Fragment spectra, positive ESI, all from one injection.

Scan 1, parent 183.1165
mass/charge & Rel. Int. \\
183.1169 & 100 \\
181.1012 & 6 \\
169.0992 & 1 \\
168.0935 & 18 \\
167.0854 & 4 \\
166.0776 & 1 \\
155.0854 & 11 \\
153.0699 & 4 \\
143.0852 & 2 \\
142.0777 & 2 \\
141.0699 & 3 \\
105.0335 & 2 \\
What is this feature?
Composition C14H15+; not identified further. Estimated probability 1.00. tR 4.1 min.
Peaks: 141.0699 = C11H9+ (loss of C3H6) | 142.0777 = C11H10+• | 143.0852 = C11H11+ (loss of C3H4) | 153.0699 = C12H9+ (loss of C2H6) | 155.0854 = C12H11+ (loss of C2H4) | 167.0854 = C13H11+ (loss of CH4) | 168.0935 = C13H12+• | 183.1169 = precursor

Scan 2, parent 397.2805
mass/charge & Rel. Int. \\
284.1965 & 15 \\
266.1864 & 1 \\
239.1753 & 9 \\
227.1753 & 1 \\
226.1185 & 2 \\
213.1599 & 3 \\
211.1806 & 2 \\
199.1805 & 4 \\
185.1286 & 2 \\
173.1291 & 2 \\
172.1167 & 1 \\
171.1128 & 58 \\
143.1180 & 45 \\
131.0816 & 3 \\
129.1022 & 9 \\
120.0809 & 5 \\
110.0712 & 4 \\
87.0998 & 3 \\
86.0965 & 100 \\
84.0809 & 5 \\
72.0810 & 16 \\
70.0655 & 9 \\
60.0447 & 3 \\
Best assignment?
Composition C20H37N4O4+; not identified further. This ion alone may not settle the call. Estimated probability 0.92. tR 3.2 min.
Peaks: 70.0655 = C4H8N+ | 72.0810 = C4H10N+ | 84.0809 = C5H10N+ | 86.0965 = C5H12N+ | 120.0809 = C8H10N+ | 129.1022 = C6H13N2O+ | 143.1180 = C7H15N2O+ | 171.1128 = C8H15N2O2+ | 239.1753 = C13H23N2O2+ | 284.1965 = C14H26N3O3+

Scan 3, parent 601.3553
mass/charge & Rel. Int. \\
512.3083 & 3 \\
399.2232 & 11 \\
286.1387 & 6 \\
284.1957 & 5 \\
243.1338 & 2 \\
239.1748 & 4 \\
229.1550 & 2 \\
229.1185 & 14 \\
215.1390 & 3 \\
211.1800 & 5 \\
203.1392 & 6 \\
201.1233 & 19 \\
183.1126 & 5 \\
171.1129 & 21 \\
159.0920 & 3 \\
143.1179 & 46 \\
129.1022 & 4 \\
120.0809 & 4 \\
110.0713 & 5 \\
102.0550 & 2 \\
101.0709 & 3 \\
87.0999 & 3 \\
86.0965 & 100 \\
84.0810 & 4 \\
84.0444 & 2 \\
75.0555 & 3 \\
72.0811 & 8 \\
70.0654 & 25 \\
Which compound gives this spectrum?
C27H49N6O9+; most likely C27H48N6O9 as [M+H]+. No structure assigned. Class: Carboxylic acids and derivatives. Estimated probability 0.96. tR 3.4 min.
Peaks: 70.0654 = C4H8N+ | 72.0811 = C4H10N+ | 86.0965 = C5H12N+ | 110.0713 = C5H8N3+ | 129.1022 = C6H13N2O+ | 143.1179 = C7H15N2O+ | 171.1129 = C8H15N2O2+ | 183.1126 = C9H15N2O2+ | 201.1233 = C9H17N2O3+ | 203.1392 = C9H19N2O3+ | 211.1800 = C12H23N2O+ | 229.1185 = C10H17N2O4+ | 399.2232 = C18H31N4O6+

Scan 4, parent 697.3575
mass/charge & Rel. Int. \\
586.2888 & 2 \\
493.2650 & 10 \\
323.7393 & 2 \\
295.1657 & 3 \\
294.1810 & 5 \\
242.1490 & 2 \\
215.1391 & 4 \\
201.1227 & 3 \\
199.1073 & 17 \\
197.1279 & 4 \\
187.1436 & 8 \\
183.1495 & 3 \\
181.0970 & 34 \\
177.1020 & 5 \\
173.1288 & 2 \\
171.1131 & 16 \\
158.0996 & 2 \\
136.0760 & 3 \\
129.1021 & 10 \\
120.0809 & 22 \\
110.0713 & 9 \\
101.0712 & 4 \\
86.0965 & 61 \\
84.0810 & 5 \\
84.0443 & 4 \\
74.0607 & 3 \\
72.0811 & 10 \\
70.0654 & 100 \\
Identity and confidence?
C35H49N6O9+; most likely C35H48N6O9 as [M+H]+. No structure assigned. Class: Carboxylic acids and derivatives. Estimated probability 0.92. tR 3.4 min.
Ranked candidates for C35H48N6O9 [M+H]+: 19% CCC(C)C(NC(=O)C(NC(=O)C1CCCN1C(=O)C(Cc1ccccc1)NC(=O)CN)C(C)O)C(=O)NC(Cc1ccc(O)cc1)C(=O)O (in silico) | 81% none of these
Peaks: 70.0654 = C4H8N+ | 72.0811 = C4H10N+ | 84.0443 = C4H6NO+ | 84.0810 = C5H10N+ | 86.0965 = C5H12N+ | 101.0712 = C4H9N2O+ | 110.0713 = C5H8N3+ | 120.0809 = C8H10N+ | 129.1021 = C6H13N2O+ | 171.1131 = C8H15N2O2+ | 177.1020 = C10H13N2O+ | 181.0970 = C9H13N2O2+ | 187.1436 = C9H19N2O2+ | 199.1073 = C9H15N2O3+ | 294.1810 = C15H24N3O3+ | 493.2650 = C24H37N4O7+

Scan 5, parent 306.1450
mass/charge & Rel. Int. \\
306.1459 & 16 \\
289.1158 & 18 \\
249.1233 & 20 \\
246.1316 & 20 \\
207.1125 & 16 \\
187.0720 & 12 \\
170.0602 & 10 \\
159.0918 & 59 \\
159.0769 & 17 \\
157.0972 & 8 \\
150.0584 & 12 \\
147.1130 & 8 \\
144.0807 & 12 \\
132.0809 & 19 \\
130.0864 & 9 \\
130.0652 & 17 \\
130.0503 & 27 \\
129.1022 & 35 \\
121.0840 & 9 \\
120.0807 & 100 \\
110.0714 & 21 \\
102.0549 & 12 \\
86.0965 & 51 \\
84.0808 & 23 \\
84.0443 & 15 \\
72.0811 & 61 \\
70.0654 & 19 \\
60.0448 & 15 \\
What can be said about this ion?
Ion formula probably C15H20N3O4+. Estimated probability 0.64. tR 0.7 min.
Peaks: 60.0448 = C2H6NO+ | 70.0654 = C4H8N+ | 72.0811 = C4H10N+ | 84.0443 = C4H6NO+ | 84.0808 = C5H10N+ | 86.0965 = C5H12N+ | 102.0549 = C4H8NO2+ | 110.0714 = C5H8N3+ | 120.0807 = C8H10N+ | 129.1022 = C6H13N2O+ | 130.0503 = C5H8NO3+ | 130.0652 = C9H8N+ | 130.0864 = C6H12NO2+ | 132.0809 = C9H10N+ | 144.0807 = C10H10N+ | 147.1130 = C6H15N2O2+ | 157.0972 = C7H13N2O2+ | 159.0769 = C6H11N2O3+ | 159.0918 = C10H11N2+ | 170.0602 = C11H8NO+ | 187.0720 = C7H11N2O4+ | 207.1125 = C11H15N2O2+ (loss of C4H5NO2) | 249.1233 = C13H17N2O3+ (loss of C2H3NO) | 306.1459 = precursor

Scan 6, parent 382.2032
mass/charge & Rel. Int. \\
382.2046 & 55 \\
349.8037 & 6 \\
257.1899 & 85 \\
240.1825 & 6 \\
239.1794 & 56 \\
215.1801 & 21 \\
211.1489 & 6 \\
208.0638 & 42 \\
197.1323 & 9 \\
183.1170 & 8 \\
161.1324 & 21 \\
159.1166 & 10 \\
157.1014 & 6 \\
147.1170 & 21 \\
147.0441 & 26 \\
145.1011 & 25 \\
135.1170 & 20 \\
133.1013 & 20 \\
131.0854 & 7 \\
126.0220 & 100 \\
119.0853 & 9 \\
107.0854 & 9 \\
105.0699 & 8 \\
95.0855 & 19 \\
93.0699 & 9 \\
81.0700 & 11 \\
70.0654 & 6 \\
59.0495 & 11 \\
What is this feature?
Composition C20H32NO4S+; not identified further. Estimated probability 0.95. tR 4.0 min.
Peaks: 59.0495 = C3H7O+ | 70.0654 = C4H8N+ | 81.0700 = C6H9+ | 93.0699 = C7H9+ | 95.0855 = C7H11+ | 105.0699 = C8H9+ | 107.0854 = C8H11+ | 119.0853 = C9H11+ | 126.0220 = C2H8NO3S+ | 131.0854 = C10H11+ | 133.1013 = C10H13+ | 135.1170 = C10H15+ | 145.1011 = C11H13+ | 147.0441 = C9H7O2+ | 147.1170 = C11H15+ | 157.1014 = C12H13+ | 159.1166 = C12H15+ | 161.1324 = C12H17+ | 183.1170 = C14H15+ | 197.1323 = C15H17+ | 208.0638 = C7H14NO4S+ | 211.1489 = C16H19+ | 215.1801 = C16H23+ | 239.1794 = C18H23+ | 257.1899 = C18H25O+ | 382.2046 = precursor

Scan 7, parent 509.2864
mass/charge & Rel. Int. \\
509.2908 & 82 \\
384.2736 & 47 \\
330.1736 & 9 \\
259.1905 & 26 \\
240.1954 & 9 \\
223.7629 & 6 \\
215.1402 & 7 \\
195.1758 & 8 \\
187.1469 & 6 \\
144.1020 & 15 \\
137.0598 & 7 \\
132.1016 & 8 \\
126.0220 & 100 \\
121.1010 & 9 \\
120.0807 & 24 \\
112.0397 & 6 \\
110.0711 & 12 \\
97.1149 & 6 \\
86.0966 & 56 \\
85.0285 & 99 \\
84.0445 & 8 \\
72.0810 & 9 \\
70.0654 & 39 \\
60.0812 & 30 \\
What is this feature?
C23H45N2O8S+; most likely C23H44N2O8S as [M+H]+. No structure assigned. Estimated probability 0.91. tR 3.8 min.
Ranked candidates for C23H44N2O8S [M+H]+: 22% C[N+](C)(C)CC(CC(=O)[O-])OC(=O)CCCCCCCCCCCCC(=O)NCCS(=O)(=O)O (in silico) | 78% none of these
Peaks: 60.0812 = C3H10N+ | 70.0654 = C4H8N+ | 72.0810 = C4H10N+ | 84.0445 = C4H6NO+ | 85.0285 = C4H5O2+ | 86.0966 = C5H12N+ | 112.0397 = C5H6NO2+ | 120.0807 = C8H10N+ | 121.1010 = C9H13+ | 126.0220 = C2H8NO3S+ | 132.1016 = C6H14NO2+ | 137.0598 = C8H9O2+ | 144.1020 = C7H14NO2+ | 240.1954 = C14H26NO2+ | 259.1905 = C14H27O4+ | 330.1736 = C16H28NO4S+ | 384.2736 = C21H38NO5+ | 509.2908 = precursor

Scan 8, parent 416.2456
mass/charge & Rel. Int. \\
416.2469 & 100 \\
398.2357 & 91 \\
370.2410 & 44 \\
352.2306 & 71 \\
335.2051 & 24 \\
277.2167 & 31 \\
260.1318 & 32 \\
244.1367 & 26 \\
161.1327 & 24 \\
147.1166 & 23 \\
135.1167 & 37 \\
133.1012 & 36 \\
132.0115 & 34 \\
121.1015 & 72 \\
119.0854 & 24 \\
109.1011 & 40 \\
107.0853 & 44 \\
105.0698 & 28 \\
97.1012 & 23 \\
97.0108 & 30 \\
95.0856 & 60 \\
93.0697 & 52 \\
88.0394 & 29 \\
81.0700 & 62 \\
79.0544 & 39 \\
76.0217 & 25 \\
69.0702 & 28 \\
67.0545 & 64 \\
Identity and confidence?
Composition C21H38NO5S+; not identified further. Estimated probability 0.99. tR 4.4 min.
Peaks: 67.0545 = C5H7+ | 69.0702 = C5H9+ | 76.0217 = C2H6NS+ | 79.0544 = C6H7+ | 81.0700 = C6H9+ | 88.0394 = C3H6NO2+ | 93.0697 = C7H9+ | 95.0856 = C7H11+ | 97.0108 = C5H5S+ | 97.1012 = C7H13+ | 105.0698 = C8H9+ | 107.0853 = C8H11+ | 109.1011 = C8H13+ | 119.0854 = C9H11+ | 121.1015 = C9H13+ | 132.0115 = C4H6NO2S+ | 133.1012 = C10H13+ | 135.1167 = C10H15+ | 147.1166 = C11H15+ | 161.1327 = C12H17+ | 244.1367 = C12H22NO2S+ | 260.1318 = C12H22NO3S+ | 277.2167 = C18H29O2+ | 335.2051 = C20H31O2S+ (loss of CH7NO3) | 352.2306 = C20H34NO2S+ (loss of CH2O2 + H2O) | 370.2410 = C20H36NO3S+ (loss of CH2O2) | 398.2357 = C21H36NO4S+ (loss of H2O) | 416.2469 = precursor

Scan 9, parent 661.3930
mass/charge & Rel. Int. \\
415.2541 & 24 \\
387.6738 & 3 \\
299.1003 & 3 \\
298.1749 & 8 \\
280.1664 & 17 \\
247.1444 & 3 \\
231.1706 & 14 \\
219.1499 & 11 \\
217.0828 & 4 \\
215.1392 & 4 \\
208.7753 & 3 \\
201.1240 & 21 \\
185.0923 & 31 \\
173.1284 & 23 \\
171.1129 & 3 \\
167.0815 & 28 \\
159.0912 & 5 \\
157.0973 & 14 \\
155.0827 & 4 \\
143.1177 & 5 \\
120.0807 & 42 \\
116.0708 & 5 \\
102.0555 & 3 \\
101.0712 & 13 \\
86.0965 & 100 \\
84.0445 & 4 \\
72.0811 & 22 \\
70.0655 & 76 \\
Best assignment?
C33H53N6O8+; most likely C33H52N6O8 as [M+H]+. No structure assigned. Estimated probability 0.92. tR 3.5 min.
Ranked candidates for C33H52N6O8 [M+H]+: 16% CCC(C)C(NC(=O)C(CO)NC(=O)C1CCCN1C(=O)C(Cc1ccccc1)NC(=O)C(N)C(C)C)C(=O)NC(C(=O)O)C(C)C (in silico) | 3% CC(C)CC(NC(=O)C(CO)NC(=O)C1CCCN1C(=O)C(Cc1ccccc1)NC(=O)C(N)C(C)C)C(=O)NC(C(=O)O)C(C)C (in silico) | 81% none of these
Peaks: 70.0655 = C4H8N+ | 72.0811 = C4H10N+ | 84.0445 = C4H6NO+ | 86.0965 = C5H12N+ | 101.0712 = C4H9N2O+ | 116.0708 = C5H10NO2+ | 120.0807 = C8H10N+ | 143.1177 = C7H15N2O+ | 157.0973 = C7H13N2O2+ | 159.0912 = C10H11N2+ | 167.0815 = C8H11N2O2+ | 173.1284 = C8H17N2O2+ | 185.0923 = C8H13N2O3+ | 201.1240 = C9H17N2O3+ | 219.1499 = C13H19N2O+ | 231.1706 = C11H23N2O3+ | 280.1664 = C14H22N3O3+ | 415.2541 = C19H35N4O6+

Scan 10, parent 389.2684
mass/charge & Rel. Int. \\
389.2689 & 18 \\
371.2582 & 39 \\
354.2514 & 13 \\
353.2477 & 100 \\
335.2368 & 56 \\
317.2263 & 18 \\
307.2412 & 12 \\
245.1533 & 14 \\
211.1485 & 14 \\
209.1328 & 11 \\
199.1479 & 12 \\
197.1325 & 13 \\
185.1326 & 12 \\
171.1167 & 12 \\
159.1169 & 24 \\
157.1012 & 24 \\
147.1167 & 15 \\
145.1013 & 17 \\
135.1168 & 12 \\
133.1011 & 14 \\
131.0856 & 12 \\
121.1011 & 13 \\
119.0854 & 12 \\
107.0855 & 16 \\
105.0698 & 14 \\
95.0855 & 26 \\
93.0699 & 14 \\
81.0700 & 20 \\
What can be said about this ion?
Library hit: 3alpha,6beta,7beta,12alpha-Tetrahydroxy-5beta-cholan-24-oic Acid; C24H40O6; [M+H-2H2O]+; CC(CCC(=O)O)C1CCC2C3C(O)C(O)C4CC(O)CCC4(C)C3CC(O)C12C. Class: Lipids and lipid-like molecules / Steroids and steroid derivatives. tR 4.7 min.
Peaks: 95.0855 = C7H11+ | 105.0698 = C8H9+ | 107.0855 = C8H11+ | 119.0854 = C9H11+ | 131.0856 = C10H11+ | 133.1011 = C10H13+ | 135.1168 = C10H15+ | 145.1013 = C11H13+ | 147.1167 = C11H15+ | 157.1012 = C12H13+ | 159.1169 = C12H15+ | 171.1167 = C13H15+ | 185.1326 = C14H17+ | 197.1325 = C15H17+ | 199.1479 = C15H19+ | 209.1328 = C16H17+ | 211.1485 = C16H19+ | 245.1533 = C16H21O2+ | 307.2412 = C23H31+ (loss of CH6O4) | 317.2263 = C24H29+ (loss of H8O4) | 335.2368 = C24H31O+ (loss of 3 H2O) | 353.2477 = C24H33O2+ (loss of 2 H2O) | 371.2582 = C24H35O3+ (loss of H2O) | 389.2689 = precursor

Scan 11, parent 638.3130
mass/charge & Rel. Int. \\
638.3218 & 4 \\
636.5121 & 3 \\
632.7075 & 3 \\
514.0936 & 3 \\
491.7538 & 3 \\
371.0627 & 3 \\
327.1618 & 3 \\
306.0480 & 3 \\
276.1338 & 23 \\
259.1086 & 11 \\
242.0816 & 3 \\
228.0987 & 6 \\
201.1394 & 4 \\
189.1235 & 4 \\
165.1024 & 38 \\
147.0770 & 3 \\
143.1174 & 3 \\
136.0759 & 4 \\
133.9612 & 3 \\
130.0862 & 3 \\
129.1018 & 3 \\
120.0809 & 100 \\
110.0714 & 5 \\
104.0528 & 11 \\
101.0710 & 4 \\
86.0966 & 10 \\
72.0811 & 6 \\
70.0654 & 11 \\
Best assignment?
C26H45N7NaO10+; most likely C26H45N7O10 as [M+Na]+. No structure assigned. This ion alone may not settle the call. Estimated probability 0.91. tR 2.0 min.
Peaks: 70.0654 = C4H8N+ | 72.0811 = C4H10N+ | 86.0966 = C5H12N+ | 110.0714 = C5H8N3+ | 120.0809 = C8H10N+ | 136.0759 = C8H10NO+ | 165.1024 = C9H13N2O+ | 276.1338 = C14H18N3O3+

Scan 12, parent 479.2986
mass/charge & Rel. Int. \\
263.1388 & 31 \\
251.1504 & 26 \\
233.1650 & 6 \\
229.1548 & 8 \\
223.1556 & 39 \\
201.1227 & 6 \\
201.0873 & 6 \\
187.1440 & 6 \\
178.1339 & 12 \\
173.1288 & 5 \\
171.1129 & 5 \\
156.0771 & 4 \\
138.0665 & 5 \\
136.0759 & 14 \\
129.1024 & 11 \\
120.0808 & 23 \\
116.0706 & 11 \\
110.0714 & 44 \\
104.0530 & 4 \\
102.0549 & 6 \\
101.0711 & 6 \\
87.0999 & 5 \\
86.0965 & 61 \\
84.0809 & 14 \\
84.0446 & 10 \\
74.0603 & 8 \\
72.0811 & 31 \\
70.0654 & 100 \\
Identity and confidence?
C23H39N6O5+; most likely C23H38N6O5 as [M+H]+. No structure assigned. Class: Polypeptides. Estimated probability 0.97. tR 2.4 min.
Peaks: 70.0654 = C4H8N+ | 72.0811 = C4H10N+ | 74.0603 = C3H8NO+ | 84.0446 = C4H6NO+ | 84.0809 = C5H10N+ | 86.0965 = C5H12N+ | 101.0711 = C4H9N2O+ | 102.0549 = C4H8NO2+ | 110.0714 = C5H8N3+ | 116.0706 = C5H10NO2+ | 120.0808 = C8H10N+ | 129.1024 = C6H13N2O+ | 136.0759 = C8H10NO+ | 138.0665 = C6H8N3O+ | 156.0771 = C6H10N3O2+ | 171.1129 = C8H15N2O2+ | 173.1288 = C8H17N2O2+ | 178.1339 = C10H16N3+ | 187.1440 = C9H19N2O2+ | 201.0873 = C8H13N2O4+ | 201.1227 = C9H17N2O3+ | 223.1556 = C11H19N4O+ | 229.1548 = C11H21N2O3+ | 233.1650 = C14H21N2O+ | 251.1504 = C12H19N4O2+ | 263.1388 = C14H19N2O3+

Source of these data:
Organism: Mus musculus
Instrument: Q Exactive
Preparation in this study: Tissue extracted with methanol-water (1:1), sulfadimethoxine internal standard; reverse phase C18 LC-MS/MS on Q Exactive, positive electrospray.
Extract: methanol-water (1:1)
Method: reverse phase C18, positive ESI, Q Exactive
Title: ABX 3D Mouse Plates 1-16
